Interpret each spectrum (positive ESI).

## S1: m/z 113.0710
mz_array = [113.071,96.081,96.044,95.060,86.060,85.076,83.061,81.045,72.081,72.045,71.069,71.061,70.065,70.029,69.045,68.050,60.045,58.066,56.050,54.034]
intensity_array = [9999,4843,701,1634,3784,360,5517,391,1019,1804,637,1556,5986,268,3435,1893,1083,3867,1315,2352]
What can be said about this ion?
Ion formula C5H9N2O+; adduct and structure open. RT = 20.7 min.
Peak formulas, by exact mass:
  m/z 54.034 C3H4N+ (loss of C2H5NO)
  m/z 56.050 C3H6N+ (loss of C2H3NO)
  m/z 58.066 C3H8N+ (loss of C2HNO)
  m/z 60.045 C2H6NO+ (loss of C3H3N)
  m/z 68.050 C4H6N+ (loss of CH3NO)
  m/z 69.045 C3H5N2+ (loss of C2H4O)
  m/z 70.029 C3H4NO+ (loss of C2H5N)
  m/z 70.065 C4H8N+ (loss of HNCO)
  m/z 71.061 C3H7N2+ (loss of C2H2O)
  m/z 72.045 C3H6NO+ (loss of C2H3N)
  m/z 81.045 C4H5N2+ (loss of CH4O)
  m/z 83.061 C4H7N2+ (loss of CH2O)
  m/z 85.076 C4H9N2+ (loss of CO)
  m/z 86.060 C4H8NO+ (loss of HCN)
  m/z 95.060 C5H7N2+ (loss of H2O)
  m/z 96.044 C5H6NO+ (loss of NH3)
  m/z 113.071 precursor

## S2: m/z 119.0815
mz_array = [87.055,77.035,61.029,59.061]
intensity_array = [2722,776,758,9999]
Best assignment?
Ion C4H11N2O2+, likely [M+H]+ of C4H10N2O2; structure open. RT = 20.6 min.
Peak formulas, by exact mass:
  m/z 59.061 C2H7N2+ (loss of C2H4O2)
  m/z 61.029 C2H5O2+ (loss of C2H6N2)
  m/z 87.055 C3H7N2O+ (loss of CH4O)

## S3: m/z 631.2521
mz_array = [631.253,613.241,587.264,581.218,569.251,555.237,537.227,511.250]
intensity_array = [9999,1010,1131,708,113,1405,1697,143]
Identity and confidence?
Formula only (level 4): C29H35FN6O9, [M+H]+. RT = 20.1 min.
Peak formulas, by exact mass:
  m/z 537.227 C27H30FN6O5+ (loss of C2H6O4)
  m/z 555.237 C27H32FN6O6+ (loss of C2H4O3)
  m/z 581.218 C28H30FN6O7+ (loss of CH6O2)
  m/z 587.264 C28H36FN6O7+ (loss of CO2)
  m/z 613.241 C29H34FN6O8+ (loss of H2O)
  m/z 631.253 precursor

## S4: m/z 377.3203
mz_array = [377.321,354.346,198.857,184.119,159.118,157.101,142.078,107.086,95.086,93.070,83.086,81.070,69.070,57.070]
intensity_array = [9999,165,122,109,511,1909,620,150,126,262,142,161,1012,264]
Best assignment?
Ion formula C28H41+; adduct and structure open. RT = 20.5 min.
Peak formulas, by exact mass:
  m/z 57.070 C4H9+
  m/z 69.070 C5H9+
  m/z 81.070 C6H9+
  m/z 83.086 C6H11+
  m/z 93.070 C7H9+
  m/z 95.086 C7H11+
  m/z 107.086 C8H11+
  m/z 142.078 C11H10+•
  m/z 157.101 C12H13+
  m/z 159.118 C12H15+
  m/z 377.321 precursor

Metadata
Species: Camellia sinensis
Acquired on: Thermo Q-Exactive Focus
Material: dark tea leaves
Treatment: Pu-erh tea
Factory: Yunnan Menghai Tea Factory
Time: 3 years storage
Dataset: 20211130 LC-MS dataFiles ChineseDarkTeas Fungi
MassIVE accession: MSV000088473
